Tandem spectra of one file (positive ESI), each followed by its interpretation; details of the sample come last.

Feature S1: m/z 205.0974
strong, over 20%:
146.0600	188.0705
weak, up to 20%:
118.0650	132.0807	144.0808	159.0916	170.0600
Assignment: Neutral formula C11H12N2O2 ([M+H]+); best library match Tryptophan, SMILES NC(Cc1c[nH]c2ccccc12)C(=O)O. The isomer O=C(O)CNCc1c[nH]c2ccccc12 fits about as well. Compound class: Organoheterocyclic compounds > Indoles and derivatives. Observed at 1.2 min.
Peak assignments: 188.0705: C11H10NO2+ (loss of NH3) | 170.0600: C11H8NO+ (loss of H2O + NH3) | 159.0916: C10H11N2+ (loss of CH2O2) | 146.0600: C9H8NO+ (loss of C2H5NO) | 144.0808: C10H10N+ (loss of CH3NO2) | 132.0807: C9H10N+ (loss of C2H3NO2) | 118.0650: C8H8N+ (loss of C3H5NO2)

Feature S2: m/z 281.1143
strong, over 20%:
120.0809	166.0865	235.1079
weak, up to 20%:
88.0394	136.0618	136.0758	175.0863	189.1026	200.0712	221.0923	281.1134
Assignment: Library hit: Asp-Phe; C13H16N2O5; [M+H]+; NC(CC(=O)O)C(=O)NC(Cc1ccccc1)C(=O)O. Class: Organic acids and derivatives / Carboxylic acids and derivatives. Observed at 1.2 min.
Peak assignments: 281.1134: C13H17N2O5+ (precursor) | 235.1079: C12H15N2O3+ (loss of CH2O2) | 221.0923: C11H13N2O3+ from *C(N)C(=O)NC(Cc1ccccc1)C(=O)O | 200.0712: C12H10NO2+ (loss of CH7NO3) | 189.1026: C11H13N2O+ (loss of C2H4O4) | 175.0863: C10H11N2O+ (loss of C3H6O4) | 166.0865: C9H12NO2+ from *NC(Cc1ccccc1)C(=O)O | 120.0809: C8H10N+ phenylalanine immonium | 88.0394: C3H6NO2+ (loss of C10H11NO3)

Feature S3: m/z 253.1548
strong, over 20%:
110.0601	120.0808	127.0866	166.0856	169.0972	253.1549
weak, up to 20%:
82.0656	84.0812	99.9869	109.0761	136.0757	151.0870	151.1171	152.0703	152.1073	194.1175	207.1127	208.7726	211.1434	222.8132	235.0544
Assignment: Ion formula C13H21N2O3+; adduct and structure open. Estimated probability 0.94. Observed at 1.3 min.
Peak assignments: 253.1549: C13H21N2O3+ (precursor) | 211.1434: C11H19N2O2+ (loss of C2H2O) | 207.1127: C11H15N2O2+ (loss of C2H6O) | 194.1175: C11H16NO2+ (loss of C2H5NO) | 169.0972: C8H13N2O2+ (loss of C5H8O) | 166.0856: C9H12NO2+ (loss of C4H9NO) | 152.1073: C9H14NO+ (loss of C4H7NO2) | 152.0703: C8H10NO2+ (loss of C5H11NO) | 151.0870: C8H11N2O+ (loss of C5H10O2) | 136.0757: C8H10NO+ (loss of C5H11NO2) | 127.0866: C6H11N2O+ (loss of C7H10O2) | 120.0808: C8H10N+ (loss of C5H11NO3) | 110.0601: C6H8NO+ (loss of C7H13NO2) | 109.0761: C6H9N2+ (loss of C7H12O3) | 84.0812: C5H10N+ (loss of C8H11NO3) | 82.0656: C5H8N+ (loss of C8H13NO3)

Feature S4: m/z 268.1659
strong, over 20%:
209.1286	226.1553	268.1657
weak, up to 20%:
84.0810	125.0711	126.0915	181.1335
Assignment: Likely formula C13H21N3O3 ([M+H]+, ion C13H22N3O3+). Class: Carboxylic acids and derivatives. Estimated probability 0.95. Observed at 1.3 min.
Ranked candidates for C13H21N3O3 [M+H]+: CC(=O)NCCCCC1NC(=O)C2CCCN2C1=O (in silico) 0.21 | none of these 0.79
Peak assignments: 268.1657: C13H22N3O3+ (precursor) | 226.1553: C11H20N3O2+ (loss of C2H2O) | 209.1286: C11H17N2O2+ (loss of C2H5NO) | 125.0711: C6H9N2O+ (loss of C7H13NO2) | 84.0810: C5H10N+ (loss of C8H12N2O3)

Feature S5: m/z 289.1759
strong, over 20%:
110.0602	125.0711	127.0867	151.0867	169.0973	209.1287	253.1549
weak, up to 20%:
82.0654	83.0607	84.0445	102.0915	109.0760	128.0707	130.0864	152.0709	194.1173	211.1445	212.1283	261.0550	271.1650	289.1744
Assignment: Likely formula C13H24N2O5 ([M+H]+, ion C13H25N2O5+). Class: Organooxygen compounds. Estimated probability 0.99. Observed at 1.3 min.
Peak assignments: 289.1744: C13H25N2O5+ (precursor) | 271.1650: C13H23N2O4+ (loss of H2O) | 253.1549: C13H21N2O3+ (loss of 2 H2O) | 211.1445: C11H19N2O2+ (loss of C2H6O3) | 209.1287: C11H17N2O2+ (loss of C2H8O3) | 169.0973: C8H13N2O2+ (loss of C5H12O3) | 152.0709: C8H10NO2+ (loss of C5H15NO3) | 151.0867: C8H11N2O+ (loss of C5H14O4) | 130.0864: C6H12NO2+ (loss of C7H13NO3) | 128.0707: C6H10NO2+ (loss of C7H15NO3) | 127.0867: C6H11N2O+ (loss of C7H14O4) | 125.0711: C6H9N2O+ (loss of C7H16O4) | 110.0602: C6H8NO+ (loss of C7H17NO4) | 109.0760: C6H9N2+ (loss of C7H16O5) | 102.0915: C5H12NO+ (loss of C8H13NO4) | 84.0445: C4H6NO+ | 83.0607: C4H7N2+ | 82.0654: C5H8N+

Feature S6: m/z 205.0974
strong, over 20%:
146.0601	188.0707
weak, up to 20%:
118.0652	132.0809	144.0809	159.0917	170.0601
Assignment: Level 2: Tryptophan | C11H12N2O2 | [M+H]+ | NC(Cc1c[nH]c2ccccc12)C(=O)O Could also be O=C(O)CNCc1c[nH]c2ccccc12. Belongs to Indoles and derivatives. Observed at 1.3 min.
Peak assignments: 188.0707: C11H10NO2+ (loss of NH3) | 170.0601: C11H8NO+ (loss of H2O + NH3) | 159.0917: C10H11N2+ (loss of CH2O2) | 146.0601: C9H8NO+ (loss of C2H5NO) | 144.0809: C10H10N+ (loss of CH3NO2) | 132.0809: C9H10N+ (loss of C2H3NO2) | 118.0652: C8H8N+ (loss of C3H5NO2)

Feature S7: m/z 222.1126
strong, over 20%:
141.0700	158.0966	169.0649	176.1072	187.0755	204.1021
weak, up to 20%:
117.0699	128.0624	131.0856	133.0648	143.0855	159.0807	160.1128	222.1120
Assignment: Likely formula C12H15NO3 ([M+H]+, ion C12H16NO3+). Class: Carboxylic acids and derivatives. Estimated probability 0.98. Observed at 1.3 min.
Peak assignments: 222.1120: C12H16NO3+ (precursor) | 204.1021: C12H14NO2+ (loss of H2O) | 187.0755: C12H11O2+ (loss of H2O + NH3) | 176.1072: C11H14NO+ (loss of CH2O2) | 169.0649: C12H9O+ (loss of 2 H2O + NH3) | 159.0807: C11H11O+ (loss of CH5NO2) | 158.0966: C11H12N+ (loss of CH2O2 + H2O) | 143.0855: C11H11+ (loss of CH5NO3) | 141.0700: C11H9+ (loss of CH7NO3) | 133.0648: C9H9O+ (loss of C3H7NO2) | 131.0856: C10H11+ (loss of C2H5NO3)

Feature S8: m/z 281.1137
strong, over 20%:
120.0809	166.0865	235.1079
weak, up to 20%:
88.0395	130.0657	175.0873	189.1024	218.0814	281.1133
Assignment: Formula C13H16N2O5, ion [M+H]+. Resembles Asp-Phe (C(=O)(NC(Cc1ccccc1)C(=O)O)C(N)CC(=O)O) but not peak for peak; possibly an isomer. Belongs to Carboxylic acids and derivatives. Observed at 1.3 min.
Peak assignments: 281.1133: C13H17N2O5+ (precursor) | 235.1079: C12H15N2O3+ (loss of CH2O2) | 175.0873: C10H11N2O+ (loss of C3H6O4) | 166.0865: C9H12NO2+ (loss of C4H5NO3) | 130.0657: C9H8N+ (loss of C4H9NO5) | 120.0809: C8H10N+ (loss of C5H7NO5) | 88.0395: C3H6NO2+ (loss of C10H11NO3)

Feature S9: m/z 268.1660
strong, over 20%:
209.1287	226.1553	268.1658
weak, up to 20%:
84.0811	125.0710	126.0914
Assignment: Likely formula C13H21N3O3 ([M+H]+, ion C13H22N3O3+). Class: Carboxylic acids and derivatives. Estimated probability 0.95. Observed at 1.3 min.
Ranked candidates for C13H21N3O3 [M+H]+: CC(=O)NCCCCC1NC(=O)C2CCCN2C1=O (in silico) 0.21 | none of these 0.79
Peak assignments: 268.1658: C13H22N3O3+ (precursor) | 226.1553: C11H20N3O2+ (loss of C2H2O) | 209.1287: C11H17N2O2+ (loss of C2H5NO) | 125.0710: C6H9N2O+ (loss of C7H13NO2) | 84.0811: C5H10N+ (loss of C8H12N2O3)

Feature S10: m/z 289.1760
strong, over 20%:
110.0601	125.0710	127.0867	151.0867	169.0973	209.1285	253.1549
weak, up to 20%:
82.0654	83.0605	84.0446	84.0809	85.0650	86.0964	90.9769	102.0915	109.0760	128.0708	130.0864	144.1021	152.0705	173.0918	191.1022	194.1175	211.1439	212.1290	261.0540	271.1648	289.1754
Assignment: Likely formula C13H24N2O5 ([M+H]+, ion C13H25N2O5+). Class: Organooxygen compounds. Estimated probability 0.99. Observed at 1.4 min.
Peak assignments: 289.1754: C13H25N2O5+ (precursor) | 271.1648: C13H23N2O4+ (loss of H2O) | 253.1549: C13H21N2O3+ (loss of 2 H2O) | 211.1439: C11H19N2O2+ (loss of C2H6O3) | 209.1285: C11H17N2O2+ (loss of C2H8O3) | 194.1175: C11H16NO2+ (loss of C2H9NO3) | 169.0973: C8H13N2O2+ (loss of C5H12O3) | 152.0705: C8H10NO2+ (loss of C5H15NO3) | 151.0867: C8H11N2O+ (loss of C5H14O4) | 144.1021: C7H14NO2+ (loss of C6H11NO3) | 130.0864: C6H12NO2+ (loss of C7H13NO3) | 128.0708: C6H10NO2+ (loss of C7H15NO3) | 127.0867: C6H11N2O+ (loss of C7H14O4) | 125.0710: C6H9N2O+ (loss of C7H16O4) | 110.0601: C6H8NO+ (loss of C7H17NO4) | 109.0760: C6H9N2+ (loss of C7H16O5) | 102.0915: C5H12NO+ (loss of C8H13NO4) | 84.0809: C5H10N+ | 84.0446: C4H6NO+ | 83.0605: C4H7N2+ | 82.0654: C5H8N+

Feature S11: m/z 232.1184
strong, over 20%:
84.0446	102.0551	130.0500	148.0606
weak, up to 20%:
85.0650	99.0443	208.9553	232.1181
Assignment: Likely formula C10H17NO5 ([M+H]+, ion C10H18NO5+). Class: Carboxylic acids and derivatives. Estimated probability 0.98. Observed at 1.4 min.
Ranked candidates for C10H17NO5 [M+H]+: CC(C)CC(=O)NC(CCC(=O)O)C(=O)O 0.32 | Glu-C5:0, CCCCC(=O)NC(CCC(=O)O)C(=O)O (in silico) 0.03 | none of these 0.65
Peak assignments: 232.1181: C10H18NO5+ (precursor) | 148.0606: C5H10NO4+ (loss of C5H8O) | 130.0500: C5H8NO3+ (loss of C5H10O2) | 102.0551: C4H8NO2+ (loss of C6H10O3) | 85.0650: C5H9O+ (loss of C5H9NO4) | 84.0446: C4H6NO+ (loss of C6H12O4)

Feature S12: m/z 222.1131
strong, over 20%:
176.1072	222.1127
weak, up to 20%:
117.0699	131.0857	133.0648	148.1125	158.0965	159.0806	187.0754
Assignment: Likely formula C12H15NO3 ([M+H]+, ion C12H16NO3+). Estimated probability 0.99. Observed at 1.5 min.
Peak assignments: 222.1127: C12H16NO3+ (precursor) | 176.1072: C11H14NO+ (loss of CH2O2) | 158.0965: C11H12N+ (loss of CH2O2 + H2O) | 133.0648: C9H9O+ (loss of C3H7NO2) | 131.0857: C10H11+ (loss of C2H5NO3)

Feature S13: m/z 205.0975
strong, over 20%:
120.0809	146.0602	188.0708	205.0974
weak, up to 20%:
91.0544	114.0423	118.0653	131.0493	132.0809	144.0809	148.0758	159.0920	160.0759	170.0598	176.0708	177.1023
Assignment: Ion formula C11H13N2O2+; adduct and structure open. Estimated probability 1.00. Observed at 1.5 min.
Ranked candidates for C11H12N2O2 [M+H]+: O=C1CNC(=O)C(Cc2ccccc2)N1 0.25 | none of these 0.75
Peak assignments: 205.0974: C11H13N2O2+ (precursor) | 188.0708: C11H10NO2+ (loss of NH3) | 177.1023: C10H13N2O+ (loss of CO) | 160.0759: C10H10NO+ (loss of CH3NO) | 159.0920: C10H11N2+ (loss of CH2O2) | 148.0758: C9H10NO+ (loss of C2H3NO) | 146.0602: C9H8NO+ (loss of C2H5NO) | 144.0809: C10H10N+ (loss of CH3NO2) | 132.0809: C9H10N+ (loss of C2H3NO2) | 131.0493: C9H7O+ (loss of C2H6N2O) | 120.0809: C8H10N+ (loss of C3H3NO2) | 118.0653: C8H8N+ (loss of C3H5NO2) | 91.0544: C7H7+ (loss of C4H6N2O2)

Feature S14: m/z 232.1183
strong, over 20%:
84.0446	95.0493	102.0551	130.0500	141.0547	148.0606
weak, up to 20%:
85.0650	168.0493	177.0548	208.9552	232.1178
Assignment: Ion formula C10H18NO5+; adduct and structure open. Class: Carboxylic acids and derivatives. Estimated probability 1.00. Observed at 1.6 min.
Peak assignments: 232.1178: C10H18NO5+ (precursor) | 148.0606: C5H10NO4+ (loss of C5H8O) | 141.0547: C7H9O3+ (loss of C3H9NO2) | 130.0500: C5H8NO3+ (loss of C5H10O2) | 102.0551: C4H8NO2+ (loss of C6H10O3) | 95.0493: C6H7O+ (loss of C4H11NO4) | 85.0650: C5H9O+ (loss of C5H9NO4) | 84.0446: C4H6NO+ (loss of C6H12O4)

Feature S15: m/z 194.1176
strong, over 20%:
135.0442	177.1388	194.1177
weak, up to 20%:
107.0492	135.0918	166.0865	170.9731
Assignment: Ion formula C11H16NO2+; adduct and structure open. Estimated probability 1.00. Observed at 1.6 min.
Peak assignments: 194.1177: C11H16NO2+ (precursor) | 166.0865: C9H12NO2+ (loss of C2H4) | 135.0442: C8H7O2+ (loss of C3H9N) | 107.0492: C7H7O+ (loss of C4H9NO)

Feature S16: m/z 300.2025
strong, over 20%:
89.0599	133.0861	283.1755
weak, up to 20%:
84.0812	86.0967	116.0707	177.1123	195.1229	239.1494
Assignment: [M+NH4]+ of C12H26O7: Hexaethylene glycol, OCCOCCOCCOCCOCCOCCO. Class: Organooxygen compounds. Estimated probability 0.93. Observed at 1.6 min.
Ranked candidates for C12H26O7 [M+NH4]+: Hexaethylene glycol, OCCOCCOCCOCCOCCOCCO 0.93 | none of these 0.07
Peak assignments: 283.1755: C12H27O7+ (loss of NH3) | 133.0861: C6H13O3+ from *CCOCCOCCO | 89.0599: C4H9O2+ from *CCOCCO

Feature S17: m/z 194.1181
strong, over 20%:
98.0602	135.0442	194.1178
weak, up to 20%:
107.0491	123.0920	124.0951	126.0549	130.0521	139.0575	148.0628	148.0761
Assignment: Likely formula C11H15NO2 ([M+H]+, ion C11H16NO2+). Estimated probability 0.94. Observed at 1.8 min.
Peak assignments: 194.1178: C11H16NO2+ (precursor) | 148.0761: C9H10NO+ (loss of C2H6O) | 135.0442: C8H7O2+ (loss of C3H9N) | 126.0549: C6H8NO2+ (loss of C5H8) | 107.0491: C7H7O+ (loss of C4H9NO) | 98.0602: C5H8NO+ (loss of C6H8O)

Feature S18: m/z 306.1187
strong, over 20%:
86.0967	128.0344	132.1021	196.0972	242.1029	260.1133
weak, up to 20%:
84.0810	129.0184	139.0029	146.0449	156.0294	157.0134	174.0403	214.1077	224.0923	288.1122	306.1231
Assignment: Ion formula C12H20NO8+; adduct and structure open. Class: Carboxylic acids and derivatives. Estimated probability 1.00. Observed at 1.8 min.
Peak assignments: 260.1133: C11H18NO6+ (loss of CH2O2) | 242.1029: C11H16NO5+ (loss of CH2O2 + H2O) | 224.0923: C11H14NO4+ (loss of CH6O4) | 214.1077: C10H16NO4+ (loss of C2H4O4) | 196.0972: C10H14NO3+ (loss of C2H6O5) | 174.0403: C6H8NO5+ (loss of C6H12O3) | 157.0134: C6H5O5+ (loss of C6H15NO3) | 156.0294: C6H6NO4+ (loss of C6H14O4) | 146.0449: C5H8NO4+ (loss of C7H12O4) | 132.1021: C6H14NO2+ (loss of C6H6O6) | 129.0184: C5H5O4+ (loss of C7H15NO4) | 128.0344: C5H6NO3+ (loss of C7H14O5) | 86.0967: C5H12N+ | 84.0810: C5H10N+

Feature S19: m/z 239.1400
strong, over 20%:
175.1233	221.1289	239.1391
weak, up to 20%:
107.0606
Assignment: Likely formula C12H18N2O3 ([M+H]+, ion C12H19N2O3+). Class: Carboxylic acids and derivatives. Estimated probability 0.95. Observed at 1.9 min.
Peak assignments: 239.1391: C12H19N2O3+ (precursor) | 221.1289: C12H17N2O2+ (loss of H2O) | 175.1233: C11H15N2+ (loss of CH2O2 + H2O) | 107.0606: C6H7N2+ (loss of C6H12O3)

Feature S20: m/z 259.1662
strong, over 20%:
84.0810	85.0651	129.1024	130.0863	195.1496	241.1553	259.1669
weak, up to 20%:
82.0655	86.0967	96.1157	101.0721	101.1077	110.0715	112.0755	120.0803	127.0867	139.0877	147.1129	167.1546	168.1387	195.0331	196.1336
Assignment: Likely formula C12H22N2O4 ([M+H]+, ion C12H23N2O4+). Class: Carboxylic acids and derivatives. Estimated probability 0.95. Observed at 1.9 min.
Peak assignments: 259.1669: C12H23N2O4+ (precursor) | 241.1553: C12H21N2O3+ (loss of H2O) | 196.1336: C11H18NO2+ (loss of CH5NO2) | 195.1496: C11H19N2O+ (loss of CH2O2 + H2O) | 168.1387: C10H18NO+ (loss of C2H5NO3) | 167.1546: C10H19N2+ (loss of C2H4O4) | 147.1129: C6H15N2O2+ (loss of C6H8O2) | 139.0877: C7H11N2O+ (loss of C5H12O3) | 130.0863: C6H12NO2+ (loss of C6H11NO2) | 129.1024: C6H13N2O+ (loss of C6H10O3) | 127.0867: C6H11N2O+ (loss of C6H12O3) | 120.0803: C8H10N+ (loss of C4H13NO4) | 112.0755: C6H10NO+ (loss of C6H13NO3) | 101.1077: C5H13N2+ (loss of C7H10O4) | 86.0967: C5H12N+ (loss of C7H11NO4) | 85.0651: C5H9O+ (loss of C7H14N2O3) | 84.0810: C5H10N+ (loss of C7H13NO4) | 82.0655: C5H8N+ (loss of C7H15NO4)

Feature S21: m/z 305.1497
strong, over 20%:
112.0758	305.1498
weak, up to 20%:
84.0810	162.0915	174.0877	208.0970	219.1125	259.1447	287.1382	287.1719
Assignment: Likely formula C16H20N2O4 ([M+H]+, ion C16H21N2O4+). Class: Carboxylic acids and derivatives. Estimated probability 0.93. Observed at 1.9 min.
Ranked candidates for C16H20N2O4 [M+H]+: CC(=O)N1CCCC1C(=O)NC(Cc1ccccc1)C(=O)O 0.22 | CC(=O)NC(Cc1ccccc1)C(=O)N1CCCC1C(=O)O 0.04 | none of these 0.74
Peak assignments: 305.1498: C16H21N2O4+ (precursor) | 287.1382: C16H19N2O3+ (loss of H2O) | 259.1447: C15H19N2O2+ (loss of CH2O2) | 219.1125: C12H15N2O2+ (loss of C4H6O2) | 208.0970: C11H14NO3+ (loss of C5H7NO) | 162.0915: C10H12NO+ (loss of C6H9NO3) | 112.0758: C6H10NO+ (loss of C10H11NO3) | 84.0810: C5H10N+

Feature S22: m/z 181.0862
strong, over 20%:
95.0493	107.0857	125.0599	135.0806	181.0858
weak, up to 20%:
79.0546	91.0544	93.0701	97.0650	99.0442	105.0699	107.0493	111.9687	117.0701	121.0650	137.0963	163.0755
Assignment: Ion formula C10H13O3+; adduct and structure open. May be an in-source fragment. Estimated probability 1.00. Observed at 2.0 min.
Peak assignments: 181.0858: C10H13O3+ (precursor) | 163.0755: C10H11O2+ (loss of H2O) | 137.0963: C9H13O+ (loss of CO2) | 135.0806: C9H11O+ (loss of CH2O2) | 125.0599: C7H9O2+ (loss of C3H4O) | 121.0650: C8H9O+ (loss of C2H4O2) | 117.0701: C9H9+ (loss of CH2O2 + H2O) | 107.0857: C8H11+ (loss of C2H2O3) | 107.0493: C7H7O+ (loss of C3H6O2) | 97.0650: C6H9O+ (loss of C4H4O2) | 95.0493: C6H7O+ (loss of C4H6O2) | 93.0701: C7H9+ (loss of C3H4O3) | 91.0544: C7H7+ (loss of C3H6O3) | 79.0546: C6H7+ (loss of C4H6O3)

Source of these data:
Organism or sample type: Bacillus subtilis
Instrument: Q Exactive
Study: Bacillus-Fungus interaction IV
